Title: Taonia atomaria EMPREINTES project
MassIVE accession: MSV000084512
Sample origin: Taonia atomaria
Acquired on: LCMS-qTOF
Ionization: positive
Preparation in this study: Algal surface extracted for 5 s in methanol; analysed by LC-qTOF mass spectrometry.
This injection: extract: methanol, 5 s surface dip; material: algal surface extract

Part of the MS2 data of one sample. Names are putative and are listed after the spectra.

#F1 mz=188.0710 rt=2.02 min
1) [84.961:62]
2) [91.055:6] (C7H7+)
3) [97.009:8]
4) [102.971:10]
5) [106.992:12]
6) [117.070:8] (C9H9+)
7) [118.065:97] (C8H8N+)
8) [119.068:11]
9) [120.981:13]
10) [121.966:7]
11) [125.002:21]
12) [132.002:8]
13) [138.991:41]
14) [142.064:10] (C10H8N+)
15) [143.072:28]
16) [144.080:43] (C10H10N+)
17) [146.059:100] (C9H8NO+)
18) [147.063:11]
19) [148.017:6]
20) [150.013:13]
21) [170.059:20]
22) [188.070:7] (precursor)
#F2 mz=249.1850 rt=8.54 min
1) [45.038:3]
2) [57.073:4]
3) [117.070:5] (C9H9+)
4) [118.077:8]
5) [133.064:12] (C9H9O+)
6) [145.100:2]
7) [150.067:19]
8) [151.070:2]
9) [160.124:4]
10) [161.095:100] (C11H13O+)
11) [162.098:15]
12) [166.958:2]
13) [184.968:9]
14) [186.964:3]
#F3 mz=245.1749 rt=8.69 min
1) [45.037:6]
2) [55.057:4]
3) [57.073:51]
4) [60.046:3]
5) [69.072:4]
6) [71.088:7]
7) [84.961:10]
8) [85.102:2]
9) [87.045:100] (C4H7O2+)
10) [95.086:4] (C7H11+)
11) [97.992:3]
12) [115.039:52] (C5H7O3+)
13) [116.042:3]
14) [133.049:29] (C5H9O4+)
15) [133.974:4]
16) [138.990:6]
17) [143.996:7]
18) [148.017:6]
19) [162.006:8]
20) [180.017:10]
21) [181.086:3]
22) [184.968:4]

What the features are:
F1 (188.0710): Composition C11H10NO2+; not identified further.
F2 (249.1850): Ion C16H25O2+, likely [M+H]+ of C16H24O2; structure open. (p = 0.94)
F3 (245.1749): Ion C13H25O4+, likely [M+H]+ of C13H24O4; structure open.
